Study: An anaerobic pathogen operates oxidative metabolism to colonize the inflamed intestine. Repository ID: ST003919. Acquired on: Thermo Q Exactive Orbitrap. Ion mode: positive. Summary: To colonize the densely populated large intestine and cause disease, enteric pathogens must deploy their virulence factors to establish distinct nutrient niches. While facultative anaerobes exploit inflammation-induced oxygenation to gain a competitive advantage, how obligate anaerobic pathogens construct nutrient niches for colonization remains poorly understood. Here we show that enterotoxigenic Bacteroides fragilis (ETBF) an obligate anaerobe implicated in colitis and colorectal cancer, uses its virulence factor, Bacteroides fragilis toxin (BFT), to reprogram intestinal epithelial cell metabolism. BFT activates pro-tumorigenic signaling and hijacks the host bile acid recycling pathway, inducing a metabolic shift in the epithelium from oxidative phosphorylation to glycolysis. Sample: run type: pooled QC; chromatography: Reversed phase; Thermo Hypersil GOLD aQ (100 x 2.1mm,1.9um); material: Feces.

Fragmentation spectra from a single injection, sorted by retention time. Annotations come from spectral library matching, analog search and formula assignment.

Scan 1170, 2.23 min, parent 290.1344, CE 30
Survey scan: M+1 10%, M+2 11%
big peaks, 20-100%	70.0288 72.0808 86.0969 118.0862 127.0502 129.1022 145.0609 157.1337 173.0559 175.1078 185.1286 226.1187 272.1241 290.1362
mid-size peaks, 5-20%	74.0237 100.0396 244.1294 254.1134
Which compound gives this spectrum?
Ion C11H20N3O6+, likely [M+H]+ of C11H19N3O6; structure open.
Chance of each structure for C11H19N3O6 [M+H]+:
- 14% Asp-Gly-Val, CC(C)C(NC(=O)CNC(=O)C(N)CC(=O)O)C(=O)O
- 4% CC(C)C(NC(=O)CNC(=O)CC(N)C(=O)O)C(=O)O (in silico)
- 82% not listed
Peaks:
- 290.1362: C11H20N3O6+ (precursor)
- 272.1241: C11H18N3O5+ (loss of H2O)
- 254.1134: C11H16N3O4+ (loss of 2 H2O)
- 244.1294: C10H18N3O4+ (loss of CH2O2)
- 226.1187: C10H16N3O3+ (loss of CH2O2 + H2O)
- 185.1286: C9H17N2O2+ (loss of C2H3NO4)
- 175.1078: C7H15N2O3+ (loss of C4H5NO3)
- 173.0559: C6H9N2O4+ (loss of C5H11NO2)
- 157.1337: C8H17N2O+ (loss of C3H3NO5)
- 145.0609: C5H9N2O3+ (loss of C6H11NO3)
- 129.1022: C6H13N2O+ (loss of C5H7NO5)
- 127.0502: C5H7N2O2+ (loss of C6H13NO4)
- 118.0862: C5H12NO2+ (loss of C6H8N2O4)
- 100.0396: C4H6NO2+ (loss of C7H14N2O4)
- 86.0969: C5H12N+
- 74.0237: C2H4NO2+
- 72.0808: C4H10N+
- 70.0288: C3H4NO+

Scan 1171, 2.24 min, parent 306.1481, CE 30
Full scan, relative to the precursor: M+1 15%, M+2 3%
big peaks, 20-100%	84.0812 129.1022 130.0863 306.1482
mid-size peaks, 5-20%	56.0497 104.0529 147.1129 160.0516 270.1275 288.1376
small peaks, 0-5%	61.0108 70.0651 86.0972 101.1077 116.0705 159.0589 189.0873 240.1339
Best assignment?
Ion C12H24N3O4S+, likely [M+H]+ of C12H23N3O4S; structure open.
Chance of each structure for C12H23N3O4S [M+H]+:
- 20% CSCCC(NC=O)C(=O)NC(CCCCN)C(=O)O (in silico)
- 80% not listed
Peaks:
- 306.1482: C12H24N3O4S+ (precursor)
- 288.1376: C12H22N3O3S+ (loss of H2O)
- 270.1275: C12H20N3O2S+ (loss of 2 H2O)
- 240.1339: C11H18N3O3+ (loss of CH6OS)
- 189.0873: C7H13N2O4+ (loss of C5H11NS)
- 160.0516: C8H6N3O+ (loss of C4H18O3S)
- 159.0589: C6H11N2OS+ (loss of C6H13NO3)
- 147.1129: C6H15N2O2+ (loss of C6H9NO2S)
- 130.0863: C6H12NO2+ (loss of C6H12N2O2S)
- 129.1022: C6H13N2O+ (loss of C6H11NO3S)
- 116.0705: C5H10NO2+ (loss of C7H14N2O2S)
- 104.0529: C4H10NS+
- 101.1077: C5H13N2+
- 86.0972: C5H12N+
- 84.0812: C5H10N+
- 70.0651: C4H8N+
- 61.0108: C2H5S+
- 56.0497: C3H6N+

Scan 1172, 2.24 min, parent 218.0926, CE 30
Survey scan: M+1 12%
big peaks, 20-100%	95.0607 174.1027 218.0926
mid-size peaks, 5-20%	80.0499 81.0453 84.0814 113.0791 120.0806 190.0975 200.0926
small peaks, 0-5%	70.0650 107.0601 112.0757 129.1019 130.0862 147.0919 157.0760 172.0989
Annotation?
Ion C11H12N3O2+, likely [M+H]+ of C11H11N3O2; structure open.
Peaks:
- 218.0926: C11H12N3O2+ (precursor)
- 190.0975: C10H12N3O+ (loss of CO)
- 174.1027: C10H12N3+ (loss of CO2)
- 157.0760: C10H9N2+ (loss of CH3NO2)
- 120.0806: C8H10N+ (loss of C3H2N2O2)
- 95.0607: C5H7N2+ (loss of C6H5NO2)
- 81.0453: C4H5N2+ (loss of C7H7NO2)
- 80.0499: C5H6N+ (loss of C6H6N2O2)
- 70.0650: C4H8N+ (loss of C7H4N2O2)

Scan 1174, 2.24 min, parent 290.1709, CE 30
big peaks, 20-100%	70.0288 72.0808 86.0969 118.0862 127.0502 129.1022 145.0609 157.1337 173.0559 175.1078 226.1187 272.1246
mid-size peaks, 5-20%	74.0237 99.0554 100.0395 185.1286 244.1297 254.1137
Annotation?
Ion C12H24N3O5+, likely [M+H]+ of C12H23N3O5; structure open.
Peaks:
- 244.1297: C10H18N3O4+ (loss of C2H6O)
- 226.1187: C10H16N3O3+ (loss of C2H8O2)
- 185.1286: C9H17N2O2+ (loss of C3H7NO3)
- 175.1078: C7H15N2O3+ (loss of C5H9NO2)
- 173.0559: C6H9N2O4+ (loss of C6H15NO)
- 157.1337: C8H17N2O+ (loss of C4H7NO4)
- 145.0609: C5H9N2O3+ (loss of C7H15NO2)
- 129.1022: C6H13N2O+ (loss of C6H11NO4)
- 127.0502: C5H7N2O2+ (loss of C7H17NO3)
- 118.0862: C5H12NO2+ (loss of C7H12N2O3)
- 100.0395: C4H6NO2+ (loss of C8H18N2O3)
- 99.0554: C4H7N2O+ (loss of C8H17NO4)
- 86.0969: C5H12N+
- 74.0237: C2H4NO2+
- 72.0808: C4H10N+
- 70.0288: C3H4NO+

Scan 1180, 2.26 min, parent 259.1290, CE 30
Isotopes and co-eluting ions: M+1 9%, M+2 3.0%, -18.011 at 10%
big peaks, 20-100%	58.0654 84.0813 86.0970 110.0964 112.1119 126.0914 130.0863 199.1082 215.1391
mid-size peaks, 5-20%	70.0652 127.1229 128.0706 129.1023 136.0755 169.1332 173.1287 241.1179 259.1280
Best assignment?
Ion C11H19N2O5+, likely [M+H]+ of C11H18N2O5; structure open. Class: Carboxylic acids and derivatives.
Peaks:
- 259.1280: C11H19N2O5+ (precursor)
- 241.1179: C11H17N2O4+ (loss of H2O)
- 215.1391: C10H19N2O3+ (loss of CO2)
- 199.1082: C9H15N2O3+ (loss of C2H4O2)
- 173.1287: C8H17N2O2+ (loss of C3H2O3)
- 169.1332: C9H17N2O+ (loss of C2H2O4)
- 136.0755: C8H10NO+ (loss of C3H9NO4)
- 130.0863: C6H12NO2+ (loss of C5H7NO3)
- 129.1023: C6H13N2O+ (loss of C5H6O4)
- 128.0706: C6H10NO2+ (loss of C5H9NO3)
- 127.1229: C7H15N2+ (loss of C4H4O5)
- 126.0914: C7H12NO+ (loss of C4H7NO4)
- 112.1119: C7H14N+ (loss of C4H5NO5)
- 110.0964: C7H12N+ (loss of C4H7NO5)
- 86.0970: C5H12N+ (loss of C6H7NO5)
- 84.0813: C5H10N+ (loss of C6H9NO5)
- 70.0652: C4H8N+ (loss of C7H11NO5)
- 58.0654: C3H8N+

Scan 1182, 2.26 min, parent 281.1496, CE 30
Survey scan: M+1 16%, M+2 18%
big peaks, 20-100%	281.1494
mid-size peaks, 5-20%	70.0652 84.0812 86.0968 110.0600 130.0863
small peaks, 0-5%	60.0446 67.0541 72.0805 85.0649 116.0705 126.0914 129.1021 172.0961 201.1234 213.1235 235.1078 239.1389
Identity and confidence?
Ion formula C14H21N2O4+; adduct and structure open.
Peaks:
- 281.1494: C14H21N2O4+ (precursor)
- 239.1389: C12H19N2O3+ (loss of C2H2O)
- 235.1078: C12H15N2O3+ (loss of C2H6O)
- 213.1235: C10H17N2O3+ (loss of C4H4O)
- 201.1234: C9H17N2O3+ (loss of C5H4O)
- 172.0961: C8H14NO3+ (loss of C6H7NO)
- 130.0863: C6H12NO2+ (loss of C8H9NO2)
- 129.1021: C6H13N2O+ (loss of C8H8O3)
- 126.0914: C7H12NO+ (loss of C7H9NO3)
- 116.0705: C5H10NO2+ (loss of C9H11NO2)
- 110.0600: C6H8NO+ (loss of C8H13NO3)
- 86.0968: C5H12N+ (loss of C9H9NO4)
- 85.0649: C5H9O+ (loss of C9H12N2O3)
- 84.0812: C5H10N+ (loss of C9H11NO4)
- 72.0805: C4H10N+
- 70.0652: C4H8N+
- 67.0541: C5H7+
- 60.0446: C2H6NO+

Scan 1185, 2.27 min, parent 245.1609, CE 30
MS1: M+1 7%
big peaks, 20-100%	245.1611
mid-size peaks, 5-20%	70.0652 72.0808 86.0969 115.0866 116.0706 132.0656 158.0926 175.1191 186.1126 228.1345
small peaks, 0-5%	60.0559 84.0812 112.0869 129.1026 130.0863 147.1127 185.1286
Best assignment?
Ion C10H21N4O3+, likely [M+H]+ of C10H20N4O3; structure open.
Peaks:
- 245.1611: C10H21N4O3+ (precursor)
- 228.1345: C10H18N3O3+ (loss of NH3)
- 186.1126: C9H16NO3+ (loss of CH5N3)
- 185.1286: C9H17N2O2+ (loss of CH4N2O)
- 175.1191: C6H15N4O2+ (loss of C4H6O)
- 158.0926: C6H12N3O2+ (loss of C4H9NO)
- 147.1127: C6H15N2O2+ (loss of C4H6N2O)
- 132.0656: C5H10NO3+ (loss of C5H11N3)
- 130.0863: C6H12NO2+ (loss of C4H9N3O)
- 129.1026: C6H13N2O+ (loss of C4H8N2O2)
- 116.0706: C5H10NO2+ (loss of C5H11N3O)
- 115.0866: C5H11N2O+ (loss of C5H10N2O2)
- 112.0869: C5H10N3+ (loss of C5H11NO3)
- 86.0969: C5H12N+ (loss of C5H9N3O3)
- 84.0812: C5H10N+ (loss of C5H11N3O3)
- 72.0808: C4H10N+ (loss of C6H11N3O3)
- 70.0652: C4H8N+ (loss of C6H13N3O3)

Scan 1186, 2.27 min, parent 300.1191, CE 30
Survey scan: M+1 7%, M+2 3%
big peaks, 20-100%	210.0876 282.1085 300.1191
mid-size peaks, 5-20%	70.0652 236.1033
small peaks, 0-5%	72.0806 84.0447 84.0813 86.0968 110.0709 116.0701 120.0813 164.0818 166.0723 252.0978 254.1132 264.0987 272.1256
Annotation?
Ion C12H18N3O6+, likely [M+H]+ of C12H17N3O6; structure open.
Peaks:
- 300.1191: C12H18N3O6+ (precursor)
- 282.1085: C12H16N3O5+ (loss of H2O)
- 264.0987: C12H14N3O4+ (loss of 2 H2O)
- 254.1132: C11H16N3O4+ (loss of CH2O2)
- 252.0978: C11H14N3O4+ (loss of CH4O2)
- 236.1033: C11H14N3O3+ (loss of CH2O2 + H2O)
- 210.0876: C9H12N3O3+ (loss of C3H6O3)
- 164.0818: C8H10N3O+ (loss of C4H8O5)
- 120.0813: C8H10N+ (loss of C4H8N2O6)
- 116.0701: C5H10NO2+ (loss of C7H8N2O4)
- 110.0709: C5H8N3+ (loss of C7H10O6)
- 86.0968: C5H12N+
- 84.0813: C5H10N+
- 84.0447: C4H6NO+
- 72.0806: C4H10N+
- 70.0652: C4H8N+

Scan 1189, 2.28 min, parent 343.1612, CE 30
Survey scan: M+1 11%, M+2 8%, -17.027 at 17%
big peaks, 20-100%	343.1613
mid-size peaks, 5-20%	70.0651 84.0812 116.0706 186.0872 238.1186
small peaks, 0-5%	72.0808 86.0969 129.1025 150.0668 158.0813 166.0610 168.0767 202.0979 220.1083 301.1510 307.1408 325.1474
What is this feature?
Ion C14H23N4O6+, likely [M+H]+ of C14H22N4O6; structure open.
Peaks:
- 343.1613: C14H23N4O6+ (precursor)
- 307.1408: C14H19N4O4+ (loss of 2 H2O)
- 301.1510: C12H21N4O5+ (loss of C2H2O)
- 238.1186: C11H16N3O3+ (loss of C3H7NO3)
- 220.1083: C11H14N3O2+ (loss of C3H9NO4)
- 202.0979: C11H12N3O+ (loss of C3H11NO5)
- 186.0872: C7H12N3O3+ (loss of C7H11NO3)
- 168.0767: C7H10N3O2+ (loss of C7H13NO4)
- 166.0610: C7H8N3O2+ (loss of C7H15NO4)
- 158.0813: C7H12NO3+ (loss of C7H11N3O3)
- 150.0668: C7H8N3O+ (loss of C7H15NO5)
- 129.1025: C6H13N2O+
- 116.0706: C5H10NO2+
- 86.0969: C5H12N+
- 84.0812: C5H10N+
- 72.0808: C4H10N+
- 70.0651: C4H8N+

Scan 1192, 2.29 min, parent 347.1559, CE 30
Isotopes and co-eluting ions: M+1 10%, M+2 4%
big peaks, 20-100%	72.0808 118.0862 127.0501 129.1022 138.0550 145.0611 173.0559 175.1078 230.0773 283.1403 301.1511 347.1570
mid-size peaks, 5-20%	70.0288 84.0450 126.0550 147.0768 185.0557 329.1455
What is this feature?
Ion C13H23N4O7+, likely [M+H]+ of C13H22N4O7; structure open.
Chance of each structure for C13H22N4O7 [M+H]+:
- 17% CC(C)C(NC(=O)CNC(=O)C(CC(=O)O)NC(=O)CN)C(=O)O (in silico)
- 83% not listed
Peaks:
- 347.1570: C13H23N4O7+ (precursor)
- 329.1455: C13H21N4O6+ (loss of H2O)
- 301.1511: C12H21N4O5+ (loss of CH2O2)
- 283.1403: C12H19N4O4+ (loss of CH2O2 + H2O)
- 230.0773: C8H12N3O5+ (loss of C5H11NO2)
- 185.0557: C7H9N2O4+ (loss of C6H14N2O3)
- 175.1078: C7H15N2O3+ (loss of C6H8N2O4)
- 173.0559: C6H9N2O4+ (loss of C7H14N2O3)
- 147.0768: C5H11N2O3+
- 145.0611: C5H9N2O3+
- 138.0550: C7H8NO2+
- 129.1022: C6H13N2O+
- 127.0501: C5H7N2O2+
- 126.0550: C6H8NO2+
- 118.0862: C5H12NO2+
- 84.0450: C4H6NO+
- 72.0808: C4H10N+
- 70.0288: C3H4NO+

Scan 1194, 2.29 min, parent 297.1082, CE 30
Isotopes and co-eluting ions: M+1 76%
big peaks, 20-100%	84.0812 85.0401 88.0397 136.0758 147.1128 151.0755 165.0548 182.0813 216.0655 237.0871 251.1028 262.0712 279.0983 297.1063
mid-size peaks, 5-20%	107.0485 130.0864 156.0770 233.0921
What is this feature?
Unassigned.

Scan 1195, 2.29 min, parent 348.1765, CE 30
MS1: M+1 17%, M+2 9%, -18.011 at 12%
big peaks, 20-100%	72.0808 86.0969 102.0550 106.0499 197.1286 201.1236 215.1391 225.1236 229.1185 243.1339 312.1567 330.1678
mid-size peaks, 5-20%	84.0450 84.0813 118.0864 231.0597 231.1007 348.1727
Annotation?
Ion C14H26N3O7+, likely [M+H]+ of C14H25N3O7; structure open.
Peaks:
- 348.1727: C14H26N3O7+ (precursor)
- 312.1567: C14H22N3O5+ (loss of 2 H2O)
- 243.1339: C11H19N2O4+ (loss of C3H7NO3)
- 231.1007: C12H13N3O2+•
- 229.1185: C10H17N2O4+ (loss of C4H9NO3)
- 225.1236: C11H17N2O3+ (loss of C3H9NO4)
- 215.1391: C10H19N2O3+ (loss of C4H7NO4)
- 201.1236: C9H17N2O3+ (loss of C5H9NO4)
- 197.1286: C10H17N2O2+ (loss of C4H9NO5)
- 118.0864: C5H12NO2+
- 106.0499: C3H8NO3+
- 102.0550: C4H8NO2+
- 86.0969: C5H12N+
- 84.0813: C5H10N+
- 84.0450: C4H6NO+
- 72.0808: C4H10N+

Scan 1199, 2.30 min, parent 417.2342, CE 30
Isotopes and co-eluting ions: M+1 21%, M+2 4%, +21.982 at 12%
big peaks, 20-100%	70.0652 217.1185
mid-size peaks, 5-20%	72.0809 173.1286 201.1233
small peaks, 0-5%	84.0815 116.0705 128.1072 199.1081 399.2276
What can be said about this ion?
Ion C18H33N4O7+, likely [M+H]+ of C18H32N4O7; structure open. Class: Polypeptides.
Chance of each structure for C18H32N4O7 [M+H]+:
- 15% CC(C)C(N)C(=O)NC(C(=O)N1CCCC1C(=O)NC(C(=O)O)C(C)O)C(C)O (in silico)
- 85% not listed
Peaks:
- 217.1185: C9H17N2O4+
- 201.1233: C9H17N2O3+
- 173.1286: C8H17N2O2+
- 128.1072: C7H14NO+
- 116.0705: C5H10NO2+
- 72.0809: C4H10N+
- 70.0652: C4H8N+

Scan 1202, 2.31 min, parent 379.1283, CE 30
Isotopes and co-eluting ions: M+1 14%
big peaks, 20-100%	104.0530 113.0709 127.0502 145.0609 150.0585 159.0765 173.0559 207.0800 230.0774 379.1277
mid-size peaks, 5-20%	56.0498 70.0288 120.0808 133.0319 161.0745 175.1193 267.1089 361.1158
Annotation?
Ion C13H23N4O7S+, likely [M+H]+ of C13H22N4O7S; structure open.
Peaks:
- 379.1277: C13H23N4O7S+ (precursor)
- 267.1089: C11H15N4O4+ (loss of C2H8O3S)
- 230.0774: C8H12N3O5+ (loss of C5H11NO2S)
- 207.0800: C7H15N2O3S+ (loss of C6H8N2O4)
- 175.1193: C6H15N4O2+
- 173.0559: C6H9N2O4+
- 161.0745: C6H13N2OS+
- 159.0765: C6H11N2O3+
- 150.0585: C5H12NO2S+
- 145.0609: C5H9N2O3+
- 133.0319: C5H9O2S+
- 127.0502: C5H7N2O2+
- 120.0808: C8H10N+
- 113.0709: C5H9N2O+
- 104.0530: C4H10NS+
- 70.0288: C3H4NO+
- 56.0498: C3H6N+

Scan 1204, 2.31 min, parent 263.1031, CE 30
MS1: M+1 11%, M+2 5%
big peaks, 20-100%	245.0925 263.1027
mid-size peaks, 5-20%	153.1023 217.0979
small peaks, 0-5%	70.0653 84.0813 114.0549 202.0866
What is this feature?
Formula C13H14N2O4 ([M+H]+), rings plus double bonds: 8. No structure assigned.
Peaks:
- 263.1027: C13H15N2O4+ (precursor)
- 245.0925: C13H13N2O3+ (loss of H2O)
- 217.0979: C12H13N2O2+ (loss of CH2O2)

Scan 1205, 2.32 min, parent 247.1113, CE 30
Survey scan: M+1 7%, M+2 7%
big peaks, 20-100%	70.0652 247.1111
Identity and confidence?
Ion formula C10H19N2O3S+; adduct and structure open. Class: Carboxylic acids and derivatives.
Peaks:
- 247.1111: C10H19N2O3S+ (precursor)
- 70.0652: C4H8N+ (loss of C6H11NO3S)

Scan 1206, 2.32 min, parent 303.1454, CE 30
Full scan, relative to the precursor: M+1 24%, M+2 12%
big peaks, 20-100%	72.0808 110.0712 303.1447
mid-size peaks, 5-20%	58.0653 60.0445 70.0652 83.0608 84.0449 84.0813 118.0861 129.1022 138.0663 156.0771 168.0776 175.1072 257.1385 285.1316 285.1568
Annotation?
Ion C15H19N4O3+, likely [M+H]+ of C15H18N4O3; structure open.
Chance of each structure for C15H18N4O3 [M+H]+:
- 16% Histidinyl-Phenylalanine, NC(Cc1cnc[nH]1)C(=O)NC(Cc1ccccc1)C(=O)O
- 6% Phe-his, NC(Cc1ccccc1)C(=O)NC(Cc1cnc[nH]1)C(=O)O
- 78% not listed
Peaks:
- 303.1447: C15H19N4O3+ (precursor)
- 175.1072: C7H15N2O3+ (loss of C8H4N2)
- 168.0776: C7H10N3O2+ (loss of C8H9NO)
- 156.0771: C6H10N3O2+ (loss of C9H9NO)
- 138.0663: C6H8N3O+ (loss of C9H11NO2)
- 129.1022: C6H13N2O+ (loss of C9H6N2O2)
- 118.0861: C5H12NO2+ (loss of C10H7N3O)
- 110.0712: C5H8N3+ (loss of C10H11NO3)
- 84.0813: C5H10N+
- 84.0449: C4H6NO+
- 83.0608: C4H7N2+
- 72.0808: C4H10N+
- 70.0652: C4H8N+
- 60.0445: C2H6NO+
- 58.0653: C3H8N+

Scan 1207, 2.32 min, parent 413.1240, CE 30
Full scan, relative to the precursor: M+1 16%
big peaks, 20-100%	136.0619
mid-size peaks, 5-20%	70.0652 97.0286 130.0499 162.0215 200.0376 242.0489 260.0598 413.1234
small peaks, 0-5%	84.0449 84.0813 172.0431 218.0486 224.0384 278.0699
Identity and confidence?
Ion C15H21N6O6S+, likely [M+H]+ of C15H20N6O6S; structure open.
Chance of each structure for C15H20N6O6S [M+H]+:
- 22% CC(=O)NC(CSCC1OC(n2cnc3c(N)ncnc32)C(O)C1O)C(=O)O (in silico)
- 78% not listed
Peaks:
- 413.1234: C15H21N6O6S+ (precursor)
- 242.0489: C10H12NO4S+ (loss of C5H9N5O2)
- 218.0486: C8H12NO4S+ (loss of C7H9N5O2)
- 200.0376: C8H10NO3S+
- 136.0619: C5H6N5+
- 130.0499: C5H8NO3+
- 97.0286: C5H5O2+
- 84.0813: C5H10N+
- 70.0652: C4H8N+

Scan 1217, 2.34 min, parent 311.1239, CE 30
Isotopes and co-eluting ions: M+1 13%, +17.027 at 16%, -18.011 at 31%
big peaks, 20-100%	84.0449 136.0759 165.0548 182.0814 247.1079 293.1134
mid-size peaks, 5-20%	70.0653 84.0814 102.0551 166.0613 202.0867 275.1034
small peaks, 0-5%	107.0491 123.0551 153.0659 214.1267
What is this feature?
Formula C14H18N2O6, ion [M+H]+. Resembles alpha-Glutamyl-Tyrosine (NC(CCC(=O)O)C(O)=NC(Cc1ccc(O)cc1)C(=O)O) but not peak for peak; possibly an isomer.
Peaks:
- 293.1134: C14H17N2O5+ (loss of H2O)
- 247.1079: C13H15N2O3+ (loss of CH2O2 + H2O)
- 202.0867: C12H12NO2+ (loss of C2H7NO4)
- 182.0814: C9H12NO3+ (loss of C5H7NO3)
- 165.0548: C9H9O3+ (loss of C5H10N2O3)
- 153.0659: C7H9N2O2+ (loss of C7H10O4)
- 136.0759: C8H10NO+ (loss of C6H9NO5)
- 102.0551: C4H8NO2+
- 84.0449: C4H6NO+

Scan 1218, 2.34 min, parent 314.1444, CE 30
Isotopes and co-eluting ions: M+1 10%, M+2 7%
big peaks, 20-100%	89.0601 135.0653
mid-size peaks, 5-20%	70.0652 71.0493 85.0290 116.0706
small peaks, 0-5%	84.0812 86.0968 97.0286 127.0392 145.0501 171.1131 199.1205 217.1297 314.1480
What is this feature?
Ion formula C11H24NO9+; adduct and structure open.
Peaks:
- 314.1480: C11H24NO9+ (precursor)
- 135.0653: C5H11O4+ (loss of C6H13NO5)
- 89.0601: C4H9O2+
- 85.0290: C4H5O2+
- 71.0493: C4H7O+

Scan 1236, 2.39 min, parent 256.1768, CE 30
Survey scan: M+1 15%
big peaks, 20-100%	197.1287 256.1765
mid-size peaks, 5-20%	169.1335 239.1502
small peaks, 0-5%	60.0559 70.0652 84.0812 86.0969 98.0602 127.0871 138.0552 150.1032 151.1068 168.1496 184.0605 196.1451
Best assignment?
Ion C11H22N5O2+, likely [M+H]+ of C11H21N5O2; structure open.
Chance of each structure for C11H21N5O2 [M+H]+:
- 18% CC(C)C1NC(=O)C(CCCNC(=N)N)NC1=O (in silico)
- 82% not listed
Peaks:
- 256.1765: C11H22N5O2+ (precursor)
- 239.1502: C11H19N4O2+ (loss of NH3)
- 197.1287: C10H17N2O2+ (loss of CH5N3)
- 169.1335: C9H17N2O+ (loss of C2H5N3O)

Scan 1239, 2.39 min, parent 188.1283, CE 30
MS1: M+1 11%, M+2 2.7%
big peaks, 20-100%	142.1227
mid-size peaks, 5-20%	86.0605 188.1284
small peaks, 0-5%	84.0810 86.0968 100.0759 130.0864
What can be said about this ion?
Ion C9H18NO3+, likely [M+H]+ of C9H17NO3; structure open.
Chance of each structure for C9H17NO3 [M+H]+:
- 5% 4-methyl-2-(propanoylamino)pentanoic acid, CCC(=O)NC(CC(C)C)C(=O)O
- 5% 4-methyl-2-(2-oxopropylamino)pentanoic acid, CC(=O)CNC(CC(C)C)C(=O)O
- 4% 3-methyl-2-(propanoylamino)pentanoic acid, CCC(=O)NC(C(=O)O)C(C)CC (in silico)
- 86% not listed
Peaks:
- 188.1284: C9H18NO3+ (precursor)
- 142.1227: C8H16NO+ (loss of CH2O2)
- 86.0605: C4H8NO+ (loss of C5H10O2)

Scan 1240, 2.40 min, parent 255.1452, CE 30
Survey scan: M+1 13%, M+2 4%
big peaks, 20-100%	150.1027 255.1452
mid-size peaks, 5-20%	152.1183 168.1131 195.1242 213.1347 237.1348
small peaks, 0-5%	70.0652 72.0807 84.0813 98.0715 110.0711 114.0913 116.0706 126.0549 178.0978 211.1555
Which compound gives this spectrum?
Ion C11H19N4O3+, likely [M+H]+ of C11H18N4O3; structure open.
Peaks:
- 255.1452: C11H19N4O3+ (precursor)
- 237.1348: C11H17N4O2+ (loss of H2O)
- 213.1347: C9H17N4O2+ (loss of C2H2O)
- 211.1555: C10H19N4O+ (loss of CO2)
- 195.1242: C9H15N4O+ (loss of C2H4O2)
- 178.0978: C9H12N3O+ (loss of C2H7NO2)
- 168.1131: C8H14N3O+ (loss of C3H5NO2)
- 152.1183: C8H14N3+ (loss of C3H5NO3)
- 150.1027: C8H12N3+ (loss of C3H7NO3)
- 98.0715: C4H8N3+ (loss of C7H11NO3)
- 84.0813: C5H10N+ (loss of C6H9N3O3)
- 70.0652: C4H8N+ (loss of C7H11N3O3)

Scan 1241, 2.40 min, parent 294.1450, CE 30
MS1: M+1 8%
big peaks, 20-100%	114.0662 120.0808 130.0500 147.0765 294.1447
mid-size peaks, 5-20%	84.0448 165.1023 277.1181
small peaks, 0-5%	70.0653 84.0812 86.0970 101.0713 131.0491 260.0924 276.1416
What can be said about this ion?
Level 2: Phe-Gln | C14H19N3O4 | [M+H]+ | NC(=O)CCC(NC(=O)C(N)Cc1ccccc1)C(=O)O.
Peaks:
- 294.1447: C14H20N3O4+ (precursor)
- 277.1181: C14H17N2O4+ (loss of NH3)
- 165.1023: C9H13N2O+ (*NC(=O)C(N)Cc1ccccc1)
- 147.0765: C5H11N2O3+ (*NC(CCC(N)=O)C(=O)O)
- 131.0491: C9H7O+ (loss of C5H13N3O3)
- 130.0500: C5H8NO3+ (*C(CCC(N)=O)C(=O)O)
- 120.0808: C8H10N+ phenylalanine immonium
- 101.0713: C4H9N2O+ (loss of C10H11NO3)
- 86.0970: C5H12N+
- 84.0812: C5H10N+
- 84.0448: C4H6NO+

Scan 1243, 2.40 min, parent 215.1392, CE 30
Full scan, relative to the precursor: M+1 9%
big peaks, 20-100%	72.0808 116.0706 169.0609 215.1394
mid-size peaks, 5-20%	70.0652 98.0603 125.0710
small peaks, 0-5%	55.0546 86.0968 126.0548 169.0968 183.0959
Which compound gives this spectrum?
Putatively Valylproline (C10H18N2O3, [M+H]+): O=C(C(N)C(C)C)N1CCCC1C(=O)O.
Peaks:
- 215.1394: C10H19N2O3+ (precursor)
- 125.0710: C6H9N2O+ (loss of C4H10O2)
- 116.0706: C5H10NO2+ (*N1CCCC1C(=O)O)
- 86.0968: C5H12N+ (loss of C5H7NO3)
- 72.0808: C4H10N+ valine immonium
- 70.0652: C4H8N+ pyrrolinium (proline/pyrrolidine immonium)
- 55.0546: C4H7+ (loss of C6H12N2O3)

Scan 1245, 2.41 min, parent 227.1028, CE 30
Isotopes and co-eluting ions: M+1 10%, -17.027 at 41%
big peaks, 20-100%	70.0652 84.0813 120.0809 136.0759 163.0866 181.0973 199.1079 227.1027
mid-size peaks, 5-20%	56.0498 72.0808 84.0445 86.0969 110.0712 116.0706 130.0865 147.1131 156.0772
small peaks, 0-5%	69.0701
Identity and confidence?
Ion formula C10H15N2O4+; adduct and structure open.
Peaks:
- 227.1027: C10H15N2O4+ (precursor)
- 199.1079: C9H15N2O3+ (loss of CO)
- 181.0973: C9H13N2O2+ (loss of CH2O2)
- 163.0866: C9H11N2O+ (loss of CH2O2 + H2O)
- 136.0759: C8H10NO+ (loss of C2H5NO3)
- 130.0865: C6H12NO2+ (loss of C4H3NO2)
- 120.0809: C8H10N+ (loss of C2H5NO4)
- 116.0706: C5H10NO2+ (loss of C5H5NO2)
- 86.0969: C5H12N+ (loss of C5H3NO4)
- 84.0813: C5H10N+ (loss of C5H5NO4)
- 84.0445: C4H6NO+ (loss of C6H9NO3)
- 72.0808: C4H10N+ (loss of C6H5NO4)
- 70.0652: C4H8N+ (loss of C6H7NO4)
- 69.0701: C5H9+ (loss of C5H6N2O4)
- 56.0498: C3H6N+ (loss of C7H9NO4)

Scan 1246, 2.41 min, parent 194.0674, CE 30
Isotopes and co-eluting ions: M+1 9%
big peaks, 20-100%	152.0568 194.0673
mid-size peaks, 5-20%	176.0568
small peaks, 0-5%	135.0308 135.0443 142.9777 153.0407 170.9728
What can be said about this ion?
Ion C7H8N5O2+, likely [M+H]+ of C7H7N5O2; structure open.
Chance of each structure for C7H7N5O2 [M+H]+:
- 25% N-(6-oxo-1,7-dihydropurin-2-yl)acetamide, CC(=O)Nc1nc2nc[nH]c2c(=O)[nH]1
- 75% not listed
Peaks:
- 194.0673: C7H8N5O2+ (precursor)
- 176.0568: C7H6N5O+ (loss of H2O)
- 153.0407: C5H5N4O2+ (loss of C2H3N)
- 152.0568: C5H6N5O+ (loss of C2H2O)

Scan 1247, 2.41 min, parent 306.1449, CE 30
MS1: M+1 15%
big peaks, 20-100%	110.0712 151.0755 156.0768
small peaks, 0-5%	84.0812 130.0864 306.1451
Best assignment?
Ion C15H20N3O4+, likely [M+H]+ of C15H19N3O4; structure open.
Chance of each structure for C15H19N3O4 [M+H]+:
- 16% COc1cc(C(C)NC(Cc2cnc[nH]2)C(=O)O)ccc1O (in silico)
- 84% not listed
Peaks:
- 306.1451: C15H20N3O4+ (precursor)
- 156.0768: C6H10N3O2+ (loss of C9H10O2)
- 151.0755: C9H11O2+ (loss of C6H9N3O2)
- 110.0712: C5H8N3+ (loss of C10H12O4)

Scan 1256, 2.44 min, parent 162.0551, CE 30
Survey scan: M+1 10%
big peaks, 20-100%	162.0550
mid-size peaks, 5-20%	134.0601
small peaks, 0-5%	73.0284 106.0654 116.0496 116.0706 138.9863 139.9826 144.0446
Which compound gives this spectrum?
Ion C9H8NO2+, likely [M+H]+ of C9H7NO2; structure open.
Chance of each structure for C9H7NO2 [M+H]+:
- 5% 2,4-Quinolinediol, Oc1cc(O)c2ccccc2n1
- 4% 2,8-Quinolinediol, O=c1ccc2cccc(O)c2[nH]1
- 4% quinoline-2,6-diol, Oc1ccc2nc(O)ccc2c1
- 87% not listed
Peaks:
- 162.0550: C9H8NO2+ (precursor)
- 144.0446: C9H6NO+ (loss of H2O)
- 134.0601: C8H8NO+ (loss of CO)
- 116.0496: C8H6N+ (loss of CH2O2)
- 106.0654: C7H8N+ (loss of C2O2)
- 73.0284: C3H5O2+ (loss of C6H3N)
